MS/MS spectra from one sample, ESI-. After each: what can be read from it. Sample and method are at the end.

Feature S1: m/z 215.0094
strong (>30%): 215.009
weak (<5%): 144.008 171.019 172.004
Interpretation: C10H3N2O4-; most likely C10H4N2O4 as [M-H]-. No structure assigned. Elutes at 252 s.
Possible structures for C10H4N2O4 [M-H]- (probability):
- pyrrolo[3,4-f]isoindole-1,3,5,7-tetrone, O=c1[nH]c(=O)c2cc3c(=O)[nH]c(=O)c3cc12 (49%)
- pyrrolo[3,4-e]isoindole-1,3,6,8-tetrone, O=c1[nH]c(=O)c2c1ccc1c(=O)[nH]c(=O)c12 (11%)
- 3,5-diiminofuro[3,4-f][2]benzofuran-1,7-dione, N=c1oc(=O)c2cc3c(=O)oc(=N)c3cc12 (4%)
- not listed (36%)

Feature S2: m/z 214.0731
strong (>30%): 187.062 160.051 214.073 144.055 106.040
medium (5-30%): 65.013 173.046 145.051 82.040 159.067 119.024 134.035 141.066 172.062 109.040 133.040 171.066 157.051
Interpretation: Assigned ions: 187.062 C9H7N4O-, 173.046 C8H5N4O-, 160.051 C8H6N3O-, 144.055 C8H6N3-, 106.040 C5H4N3-, 65.013 C3HN2-. C10H8N5O-; most likely C10H9N5O as [M-H]-. No structure assigned. Elutes at 484 s.

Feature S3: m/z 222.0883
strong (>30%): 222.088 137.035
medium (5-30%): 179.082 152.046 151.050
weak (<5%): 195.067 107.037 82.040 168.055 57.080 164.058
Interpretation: Main product ions: 179.082 C9H11N2O2-, 137.035 C6H5N2O2-. The ion is C10H12N3O3-. Elutes at 494 s.

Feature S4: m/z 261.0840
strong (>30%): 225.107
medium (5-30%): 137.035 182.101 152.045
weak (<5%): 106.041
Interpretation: Not annotated. Elutes at 501 s.

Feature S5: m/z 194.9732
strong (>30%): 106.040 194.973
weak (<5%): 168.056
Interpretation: Not annotated. Elutes at 501 s.

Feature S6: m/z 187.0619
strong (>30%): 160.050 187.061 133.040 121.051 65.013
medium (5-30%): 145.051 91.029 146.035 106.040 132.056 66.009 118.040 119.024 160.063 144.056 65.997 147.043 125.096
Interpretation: The ion is C9H7N4O-. Possibly formed in the source. Elutes at 503 s.

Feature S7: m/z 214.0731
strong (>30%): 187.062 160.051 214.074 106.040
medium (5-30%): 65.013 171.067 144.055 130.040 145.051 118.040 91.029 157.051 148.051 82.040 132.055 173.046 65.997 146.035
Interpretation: Peaks explained: 187.062 C9H7N4O-, 160.051 C8H6N3O-. C10H8N5O-; most likely C10H9N5O as [M-H]-. No structure assigned. Elutes at 503 s.

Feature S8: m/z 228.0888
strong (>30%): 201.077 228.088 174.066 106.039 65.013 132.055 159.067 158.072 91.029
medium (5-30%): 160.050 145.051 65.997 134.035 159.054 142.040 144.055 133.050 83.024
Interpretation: Fragment formulas: 201.077 C10H9N4O-, 174.066 C9H8N3O-, 159.067 C8H7N4-, 158.072 C9H8N3-. C11H10N5O-; most likely C11H11N5O as [M-H]-. No structure assigned. Elutes at 528 s.

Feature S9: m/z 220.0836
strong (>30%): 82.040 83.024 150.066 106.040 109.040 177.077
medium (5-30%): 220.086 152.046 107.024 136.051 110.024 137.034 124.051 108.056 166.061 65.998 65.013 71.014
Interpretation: Fragment formulas: 150.066 C7H8N3O-, 109.040 C5H5N2O-, 106.040 C5H4N3-, 82.040 C3H4N3-. The ion is C9H10N5O2-. Elutes at 536 s.

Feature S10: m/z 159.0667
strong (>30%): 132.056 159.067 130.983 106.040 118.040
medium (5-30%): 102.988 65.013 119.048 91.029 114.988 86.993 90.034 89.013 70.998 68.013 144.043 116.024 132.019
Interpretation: Unknown. Elutes at 539 s.

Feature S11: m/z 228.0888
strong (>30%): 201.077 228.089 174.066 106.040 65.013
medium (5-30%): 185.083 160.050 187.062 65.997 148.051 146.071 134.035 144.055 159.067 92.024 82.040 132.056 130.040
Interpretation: Fragment formulas: 201.077 C10H9N4O-, 174.066 C9H8N3O-. C11H10N5O-; most likely C11H11N5O as [M-H]-. No structure assigned. Elutes at 541 s.

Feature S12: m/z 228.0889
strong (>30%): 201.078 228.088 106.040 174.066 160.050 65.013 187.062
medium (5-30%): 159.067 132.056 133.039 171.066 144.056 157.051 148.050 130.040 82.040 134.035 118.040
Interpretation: Fragments: 201.078 C10H9N4O-, 106.040 C5H4N3-. C11H10N5O-; most likely C11H11N5O as [M-H]-. No structure assigned. Elutes at 552 s.

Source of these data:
Organism: Homo sapiens
Instrument: Thermo Q Exactive HF hybrid Orbitrap
Preparation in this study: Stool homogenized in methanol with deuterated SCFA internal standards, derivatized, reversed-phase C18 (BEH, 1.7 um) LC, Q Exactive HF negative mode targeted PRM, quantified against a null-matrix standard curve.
Material: stool
Method: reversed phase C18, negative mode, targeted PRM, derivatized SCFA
Clinical group: no peanut allergy
Time: mid-childhood
This injection: treatment: control_mid-childhood
Project: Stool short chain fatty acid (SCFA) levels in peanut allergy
